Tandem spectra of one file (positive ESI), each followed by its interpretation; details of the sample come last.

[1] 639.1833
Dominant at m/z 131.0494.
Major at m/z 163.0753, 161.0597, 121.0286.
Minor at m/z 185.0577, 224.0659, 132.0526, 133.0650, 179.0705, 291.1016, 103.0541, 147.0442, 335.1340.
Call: Likely formula C34H32O11 ([M+Na]+, ion C34H32NaO11+). Confidence 0.96. RT = 4.4 min.
Peaks:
- 103.0541 C8H7+
- 121.0286 C7H5O2+
- 131.0494 C9H7O+
- 133.0650 C9H9O+
- 147.0442 C9H7O2+
- 161.0597 C10H9O2+
- 163.0753 C10H11O2+
- 179.0705 C10H11O3+
- 185.0577 C10H10NaO2+
- 291.1016 C19H15O3+
- 335.1340 C14H23O9+
Structure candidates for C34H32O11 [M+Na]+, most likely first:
- COc1cc(C(O)C(COC(=O)c2ccc(O)cc2)Oc2ccc(C=CCOC(=O)c3ccc(O)cc3)cc2OC)ccc1O (in silico) 0.16
- COc1ccc(C(O)C(COC(=O)c2ccc(O)cc2)Oc2ccc(C=CCOC(=O)c3ccc(O)cc3)cc2OC)cc1O (in silico) 0.08
- other 0.76

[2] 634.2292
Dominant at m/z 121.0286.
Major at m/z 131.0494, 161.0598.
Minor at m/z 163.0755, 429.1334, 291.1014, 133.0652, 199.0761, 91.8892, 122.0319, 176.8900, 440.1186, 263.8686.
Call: Likely formula C34H32O11 ([M+NH4]+, ion C34H36NO11+). Confidence 0.94. RT = 4.4 min.
Peaks:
- 121.0286 C7H5O2+
- 131.0494 C9H7O+
- 133.0652 C9H9O+
- 161.0598 C10H9O2+
- 163.0755 C10H11O2+
- 199.0761 C13H11O2+
- 291.1014 C19H15O3+
- 429.1334 C26H21O6+
- 440.1186 C19H22NO11+ loss of C15H14
Structure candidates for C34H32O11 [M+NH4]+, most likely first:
- COc1cc(C(O)C(COC(=O)c2ccc(O)cc2)Oc2ccc(C=CCOC(=O)c3ccc(O)cc3)cc2OC)ccc1O (in silico) 0.12
- COc1ccc(C(O)C(COC(=O)c2ccc(O)cc2)Oc2ccc(C=CCOC(=O)c3ccc(O)cc3)cc2OC)cc1O (in silico) 0.09
- other 0.79

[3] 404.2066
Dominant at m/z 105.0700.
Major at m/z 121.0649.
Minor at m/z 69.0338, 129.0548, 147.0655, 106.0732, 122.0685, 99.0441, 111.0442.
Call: The ion is C22H30NO6+. Confidence 1.00. RT = 4.5 min.
Peaks:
- 69.0338 C4H5O+
- 99.0441 C5H7O2+
- 105.0700 C8H9+
- 111.0442 C6H7O2+
- 121.0649 C8H9O+
- 129.0548 C6H9O3+
- 147.0655 C6H11O4+

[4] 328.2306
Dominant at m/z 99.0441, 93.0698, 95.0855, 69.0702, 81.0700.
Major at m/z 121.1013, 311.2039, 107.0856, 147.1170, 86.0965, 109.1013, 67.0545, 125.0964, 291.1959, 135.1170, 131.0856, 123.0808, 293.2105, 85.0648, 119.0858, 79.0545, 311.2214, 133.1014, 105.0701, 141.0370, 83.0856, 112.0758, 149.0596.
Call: Tentative composition C18H34NO2S+. Confidence 0.57. RT = 4.5 min.
Peaks:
- 67.0545 C5H7+
- 69.0702 C5H9+
- 79.0545 C6H7+
- 81.0700 C6H9+
- 83.0856 C6H11+
- 85.0648 C5H9O+
- 86.0965 C5H12N+
- 93.0698 C7H9+
- 95.0855 C7H11+
- 99.0441 C5H7O2+
- 105.0701 C8H9+
- 107.0856 C8H11+
- 109.1013 C8H13+
- 112.0758 C6H10NO+
- 119.0858 C9H11+
- 121.1013 C9H13+
- 123.0808 C8H11O+
- 125.0964 C8H13O+
- 131.0856 C10H11+ loss of C8H23NO2S
- 133.1014 C10H13+ loss of C8H21NO2S
- 135.1170 C10H15+ loss of C8H19NO2S
- 141.0370 C7H9OS+ loss of C11H25NO
- 147.1170 C11H15+ loss of C7H19NO2S
- 149.0596 C9H9O2+ loss of C9H25NS
- 311.2039 C18H31O2S+ loss of NH3

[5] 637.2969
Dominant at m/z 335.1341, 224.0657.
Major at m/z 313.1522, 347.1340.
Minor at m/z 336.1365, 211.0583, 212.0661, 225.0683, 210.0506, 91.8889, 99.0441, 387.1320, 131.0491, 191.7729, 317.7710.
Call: No confident match or formula. RT = 4.5 min

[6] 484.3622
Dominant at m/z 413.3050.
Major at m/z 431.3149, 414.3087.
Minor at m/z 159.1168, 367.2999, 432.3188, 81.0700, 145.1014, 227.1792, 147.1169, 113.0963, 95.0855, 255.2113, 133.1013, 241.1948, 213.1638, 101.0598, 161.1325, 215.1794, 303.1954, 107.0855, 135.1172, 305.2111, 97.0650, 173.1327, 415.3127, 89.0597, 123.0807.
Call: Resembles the [M+NH4]+ spectrum of trihydroxycholestanoic acid (CC(CCCC(C)C1CCC2C3C(O)CC4CC(O)CCC4(C)C3CC(O)C12C)C(=O)O, m/z 468.3684); the precursor differs by +O. Likely C27H46O6, observed as [M+NH4]+. The link is tentative. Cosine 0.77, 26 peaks. RT = 4.5 min.
Peaks:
- 81.0700 C6H9+
- 95.0855 C7H11+
- 97.0650 C6H9O+
- 107.0855 C8H11+
- 113.0963 C7H13O+
- 123.0807 C8H11O+
- 133.1013 C10H13+
- 135.1172 C10H15+
- 145.1014 C11H13+
- 147.1169 C11H15+
- 159.1168 C12H15+
- 161.1325 C12H17+
- 173.1327 C13H17+
- 213.1638 C16H21+
- 215.1794 C16H23+
- 227.1792 C17H23+
- 241.1948 C18H25+
- 255.2113 C19H27+
- 413.3050 C27H41O3+ loss of H9NO3
- 431.3149 C27H43O4+ loss of 2 H2O + NH3

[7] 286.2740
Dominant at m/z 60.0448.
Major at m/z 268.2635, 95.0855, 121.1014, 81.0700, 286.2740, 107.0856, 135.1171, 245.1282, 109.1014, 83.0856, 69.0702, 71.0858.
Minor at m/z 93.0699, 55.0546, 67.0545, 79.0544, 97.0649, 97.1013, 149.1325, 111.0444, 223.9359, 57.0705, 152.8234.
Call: Likely formula C17H35NO2 ([M+H]+, ion C17H36NO2+). Confidence 0.78. RT = 4.5 min.
Peaks:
- 55.0546 C4H7+
- 57.0705 C4H9+
- 60.0448 C2H6NO+
- 67.0545 C5H7+
- 69.0702 C5H9+
- 71.0858 C5H11+
- 79.0544 C6H7+
- 81.0700 C6H9+
- 83.0856 C6H11+
- 93.0699 C7H9+ loss of C10H27NO2
- 95.0855 C7H11+ loss of C10H25NO2
- 97.0649 C6H9O+ loss of C11H27NO
- 97.1013 C7H13+ loss of C10H23NO2
- 107.0856 C8H11+ loss of C9H25NO2
- 109.1014 C8H13+ loss of C9H23NO2
- 121.1014 C9H13+ loss of C8H23NO2
- 135.1171 C10H15+ loss of C7H21NO2
- 149.1325 C11H17+ loss of C6H19NO2
- 268.2635 C17H34NO+ loss of H2O
- 286.2740 C17H36NO2+ precursor

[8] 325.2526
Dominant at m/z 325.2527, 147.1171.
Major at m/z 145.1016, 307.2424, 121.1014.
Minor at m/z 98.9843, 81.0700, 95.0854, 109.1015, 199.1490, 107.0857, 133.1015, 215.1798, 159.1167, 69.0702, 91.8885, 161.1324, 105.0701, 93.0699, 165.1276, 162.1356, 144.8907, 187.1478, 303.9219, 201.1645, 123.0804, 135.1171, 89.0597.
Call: The ion is C23H33O+. Confidence 0.99. RT = 4.8 min.
Peaks:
- 69.0702 C5H9+
- 81.0700 C6H9+
- 93.0699 C7H9+
- 95.0854 C7H11+
- 105.0701 C8H9+
- 107.0857 C8H11+
- 109.1015 C8H13+
- 121.1014 C9H13+
- 123.0804 C8H11O+
- 133.1015 C10H13+ loss of C13H20O
- 135.1171 C10H15+ loss of C13H18O
- 145.1016 C11H13+ loss of C12H20O
- 147.1171 C11H15+ loss of C12H18O
- 159.1167 C12H15+ loss of C11H18O
- 161.1324 C12H17+ loss of C11H16O
- 165.1276 C11H17O+ loss of C12H16
- 187.1478 C14H19+ loss of C9H14O
- 199.1490 C15H19+ loss of C8H14O
- 201.1645 C15H21+ loss of C8H12O
- 215.1798 C16H23+ loss of C7H10O
- 307.2424 C23H31+ loss of H2O
- 325.2527 C23H33O+ precursor

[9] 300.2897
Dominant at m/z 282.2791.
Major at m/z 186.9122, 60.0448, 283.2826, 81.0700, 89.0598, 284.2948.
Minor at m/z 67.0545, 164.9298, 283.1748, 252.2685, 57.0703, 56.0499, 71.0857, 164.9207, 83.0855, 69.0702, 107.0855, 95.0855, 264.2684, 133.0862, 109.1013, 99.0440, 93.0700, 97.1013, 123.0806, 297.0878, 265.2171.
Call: Likely formula C18H37NO2 ([M+H]+, ion C18H38NO2+). Confidence 1.00. RT = 4.9 min.
Peaks:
- 56.0499 C3H6N+
- 57.0703 C4H9+
- 60.0448 C2H6NO+
- 67.0545 C5H7+
- 69.0702 C5H9+
- 71.0857 C5H11+
- 81.0700 C6H9+
- 83.0855 C6H11+
- 93.0700 C7H9+
- 95.0855 C7H11+
- 97.1013 C7H13+
- 99.0440 C5H7O2+
- 107.0855 C8H11+ loss of C10H27NO2
- 109.1013 C8H13+ loss of C10H25NO2
- 123.0806 C8H11O+ loss of C10H27NO
- 252.2685 C17H34N+ loss of CH4O2
- 264.2684 C18H34N+ loss of 2 H2O
- 282.2791 C18H36NO+ loss of H2O

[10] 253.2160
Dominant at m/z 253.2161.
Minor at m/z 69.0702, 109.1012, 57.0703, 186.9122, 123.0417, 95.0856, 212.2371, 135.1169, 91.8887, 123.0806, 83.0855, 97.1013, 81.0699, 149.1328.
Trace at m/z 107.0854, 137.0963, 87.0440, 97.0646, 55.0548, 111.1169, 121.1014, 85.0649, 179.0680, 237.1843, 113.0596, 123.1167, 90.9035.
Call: The ion is C16H29O2+. Confidence 0.98. RT = 5.4 min.
Peaks:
- 55.0548 C4H7+ loss of C12H22O2
- 57.0703 C4H9+ loss of C12H20O2
- 69.0702 C5H9+ loss of C11H20O2
- 81.0699 C6H9+ loss of C10H20O2
- 83.0855 C6H11+ loss of C10H18O2
- 85.0649 C5H9O+ loss of C11H20O
- 87.0440 C4H7O2+ loss of C12H22
- 95.0856 C7H11+ loss of C9H18O2
- 97.0646 C6H9O+ loss of C10H20O
- 97.1013 C7H13+ loss of C9H16O2
- 107.0854 C8H11+ loss of C8H18O2
- 109.1012 C8H13+ loss of C8H16O2
- 111.1169 C8H15+ loss of C8H14O2
- 113.0596 C6H9O2+ loss of C10H20
- 121.1014 C9H13+ loss of C7H16O2
- 123.0806 C8H11O+ loss of C8H18O
- 123.1167 C9H15+ loss of C7H14O2
- 135.1169 C10H15+ loss of C6H14O2
- 137.0963 C9H13O+ loss of C7H16O
- 149.1328 C11H17+ loss of C5H12O2
- 237.1843 C15H25O2+ loss of CH4
- 253.2161 C16H29O2+ precursor

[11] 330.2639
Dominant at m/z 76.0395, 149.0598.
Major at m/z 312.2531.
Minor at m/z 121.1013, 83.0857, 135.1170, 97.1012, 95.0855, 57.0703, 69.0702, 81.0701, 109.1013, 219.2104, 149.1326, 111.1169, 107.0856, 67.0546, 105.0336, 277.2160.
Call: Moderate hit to 3-hydroxyhexadecanoyl glycine, CCCCCCCCCCCCCC(O)CC(=O)NCC(=O)O; C18H35NO4 as [M+H]+. The formula is firmer than the structure. Chain isomers are possible. RT = 5.5 min.
Peaks:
- 57.0703 C4H9+
- 67.0546 C5H7+
- 69.0702 C5H9+
- 76.0395 C2H6NO2+
- 81.0701 C6H9+
- 83.0857 C6H11+
- 95.0855 C7H11+
- 97.1012 C7H13+
- 107.0856 C8H11+
- 109.1013 C8H13+
- 111.1169 C8H15+
- 121.1013 C9H13+
- 135.1170 C10H15+ loss of C8H21NO4
- 149.1326 C11H17+ loss of C7H19NO4
- 219.2104 C16H27+ loss of C2H9NO4
- 312.2531 C18H34NO3+ loss of H2O

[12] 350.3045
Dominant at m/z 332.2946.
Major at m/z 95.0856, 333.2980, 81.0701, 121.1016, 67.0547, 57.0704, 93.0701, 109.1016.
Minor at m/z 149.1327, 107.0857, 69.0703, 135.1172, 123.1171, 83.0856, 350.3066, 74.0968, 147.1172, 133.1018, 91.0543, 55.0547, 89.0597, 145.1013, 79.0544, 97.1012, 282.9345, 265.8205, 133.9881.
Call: The ion is C22H40NO2+. Confidence 1.00. RT = 5.6 min.
Peaks:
- 55.0547 C4H7+
- 57.0704 C4H9+
- 67.0547 C5H7+
- 69.0703 C5H9+
- 74.0968 C4H12N+
- 79.0544 C6H7+
- 81.0701 C6H9+
- 83.0856 C6H11+
- 91.0543 C7H7+
- 93.0701 C7H9+
- 95.0856 C7H11+
- 97.1012 C7H13+
- 107.0857 C8H11+
- 109.1016 C8H13+
- 121.1016 C9H13+
- 123.1171 C9H15+
- 133.1018 C10H13+
- 135.1172 C10H15+
- 145.1013 C11H13+
- 147.1172 C11H15+
- 149.1327 C11H17+
- 332.2946 C22H38NO+ loss of H2O
- 350.3066 C22H40NO2+ precursor

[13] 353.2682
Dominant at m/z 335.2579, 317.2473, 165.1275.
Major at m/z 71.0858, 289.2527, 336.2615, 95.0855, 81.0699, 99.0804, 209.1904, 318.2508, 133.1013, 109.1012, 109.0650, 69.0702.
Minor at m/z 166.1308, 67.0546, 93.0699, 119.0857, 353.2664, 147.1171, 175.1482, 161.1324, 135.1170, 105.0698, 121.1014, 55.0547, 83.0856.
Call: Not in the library, but it fragments like FA 18:2;O offset by +56.0262 = +C3H4O. So [M+H]+ of C21H36O4. The scaffold is a hypothesis. RT = 5.8 min.
Peaks:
- 55.0547 C4H7+
- 67.0546 C5H7+
- 69.0702 C5H9+
- 71.0858 C5H11+
- 81.0699 C6H9+
- 83.0856 C6H11+
- 93.0699 C7H9+
- 95.0855 C7H11+
- 99.0804 C6H11O+
- 105.0698 C8H9+
- 109.1012 C8H13+
- 119.0857 C9H11+
- 121.1014 C9H13+
- 133.1013 C10H13+
- 135.1170 C10H15+
- 147.1171 C11H15+
- 161.1324 C12H17+ loss of C9H20O4
- 165.1275 C11H17O+ loss of C10H20O3
- 289.2527 C20H33O+ loss of CH2O2 + H2O
- 317.2473 C21H33O2+ loss of 2 H2O
- 335.2579 C21H35O3+ loss of H2O
- 353.2664 C21H37O4+ precursor

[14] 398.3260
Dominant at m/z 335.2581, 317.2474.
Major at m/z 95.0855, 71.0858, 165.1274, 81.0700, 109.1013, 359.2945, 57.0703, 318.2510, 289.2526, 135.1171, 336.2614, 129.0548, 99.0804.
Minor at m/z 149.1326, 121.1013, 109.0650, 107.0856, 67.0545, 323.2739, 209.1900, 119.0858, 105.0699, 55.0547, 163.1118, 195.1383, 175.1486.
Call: Likely formula C23H40O4 ([M+NH4]+, ion C23H44NO4+). Confidence 0.96. RT = 5.8 min.
Peaks:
- 55.0547 C4H7+
- 57.0703 C4H9+
- 67.0545 C5H7+
- 71.0858 C5H11+
- 81.0700 C6H9+
- 95.0855 C7H11+
- 99.0804 C6H11O+
- 105.0699 C8H9+
- 107.0856 C8H11+
- 109.0650 C7H9O+
- 109.1013 C8H13+
- 119.0858 C9H11+
- 121.1013 C9H13+
- 129.0548 C6H9O3+
- 135.1171 C10H15+
- 149.1326 C11H17+
- 163.1118 C11H15O+
- 165.1274 C11H17O+
- 175.1486 C13H19+
- 195.1383 C12H19O2+
- 209.1900 C14H25O+ loss of C9H19NO3
- 289.2526 C20H33O+ loss of C3H11NO3
- 317.2474 C21H33O2+ loss of C2H11NO2
- 335.2581 C21H35O3+ loss of C2H9NO

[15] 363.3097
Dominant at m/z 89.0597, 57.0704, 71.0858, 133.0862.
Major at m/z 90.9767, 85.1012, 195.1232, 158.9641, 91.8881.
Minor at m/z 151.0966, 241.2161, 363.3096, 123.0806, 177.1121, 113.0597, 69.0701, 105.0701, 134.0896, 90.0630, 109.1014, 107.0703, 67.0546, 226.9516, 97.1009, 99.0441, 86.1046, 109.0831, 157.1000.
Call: Formula C20H42O5, ion [M+H]+. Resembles 3,6,9,12-Tetraoxatetracosan-1-ol (CCCCCCCCCCCCOCCOCCOCCOCCO) but not peak for peak; possibly an isomer. The spectrum does not place double bonds or branches. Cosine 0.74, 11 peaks. RT = 5.8 min.
Peaks:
- 57.0704 C4H9+
- 69.0701 C5H9+
- 71.0858 C5H11+
- 85.1012 C6H13+
- 97.1009 C7H13+
- 107.0703 C4H11O3+
- 151.0966 C6H15O4+
- 195.1232 C8H19O5+ loss of C12H24
- 363.3096 C20H43O5+ precursor

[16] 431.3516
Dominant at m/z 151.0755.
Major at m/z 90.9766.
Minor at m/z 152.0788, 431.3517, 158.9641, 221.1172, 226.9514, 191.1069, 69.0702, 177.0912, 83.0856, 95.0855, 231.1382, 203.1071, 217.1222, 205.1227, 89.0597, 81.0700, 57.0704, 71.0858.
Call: The ion is C28H47O3+. Confidence 1.00. RT = 6.2 min.
Peaks:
- 57.0704 C4H9+
- 69.0702 C5H9+
- 71.0858 C5H11+
- 81.0700 C6H9+
- 83.0856 C6H11+
- 95.0855 C7H11+
- 151.0755 C9H11O2+
- 177.0912 C11H13O2+
- 191.1069 C12H15O2+
- 203.1071 C13H15O2+
- 205.1227 C13H17O2+
- 217.1222 C14H17O2+
- 221.1172 C13H17O3+
- 231.1382 C15H19O2+
- 431.3517 C28H47O3+ precursor

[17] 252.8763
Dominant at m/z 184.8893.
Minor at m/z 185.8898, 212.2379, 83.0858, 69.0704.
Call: Unassigned. RT = 7.0 min

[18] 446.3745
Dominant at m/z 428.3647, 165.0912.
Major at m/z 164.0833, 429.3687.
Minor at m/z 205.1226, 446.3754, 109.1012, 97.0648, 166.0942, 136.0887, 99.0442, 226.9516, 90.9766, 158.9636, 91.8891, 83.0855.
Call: Ion C27H48N3O2+; neutral C27H47N3O2, RDBE 6; structure open. RT = 7.3 min.
Peaks:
- 83.0855 C6H11+
- 97.0648 C6H9O+
- 99.0442 C5H7O2+
- 109.1012 C8H13+
- 164.0833 C10H12O2+•
- 165.0912 C10H13O2+
- 205.1226 C13H17O2+
- 428.3647 C27H46N3O+ loss of H2O
- 446.3754 C27H48N3O2+ precursor

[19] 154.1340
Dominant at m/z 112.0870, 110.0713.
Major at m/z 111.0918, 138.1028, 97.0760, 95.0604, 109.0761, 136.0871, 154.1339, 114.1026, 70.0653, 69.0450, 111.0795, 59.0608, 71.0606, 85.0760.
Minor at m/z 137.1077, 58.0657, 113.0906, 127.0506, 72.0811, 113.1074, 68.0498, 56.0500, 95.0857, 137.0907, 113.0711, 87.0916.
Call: Likely formula C8H15N3 ([M+H]+, ion C8H16N3+). Confidence 0.84. RT = 8.1 min.
Peaks:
- 56.0500 C3H6N+ loss of C5H10N2
- 58.0657 C3H8N+ loss of C5H8N2
- 59.0608 C2H7N2+ loss of C6H9N
- 68.0498 C4H6N+ loss of C4H10N2
- 69.0450 C3H5N2+ loss of C5H11N
- 70.0653 C4H8N+ loss of C4H8N2
- 71.0606 C3H7N2+ loss of C5H9N
- 72.0811 C4H10N+ loss of C4H6N2
- 85.0760 C4H9N2+ loss of C4H7N
- 87.0916 C4H11N2+ loss of C4H5N
- 95.0604 C5H7N2+ loss of C3H9N
- 95.0857 C7H11+ loss of CH5N3
- 97.0760 C5H9N2+ loss of C3H7N
- 109.0761 C6H9N2+ loss of C2H7N
- 110.0713 C5H8N3+ loss of C3H8
- 111.0918 C6H11N2+ loss of C2H5N
- 112.0870 C5H10N3+ loss of C3H6
- 113.1074 C6H13N2+ loss of C2H3N
- 114.1026 C5H12N3+ loss of C3H4
- 137.1077 C8H13N2+ loss of NH3
- 138.1028 C7H12N3+ loss of CH4
- 154.1339 C8H16N3+ precursor

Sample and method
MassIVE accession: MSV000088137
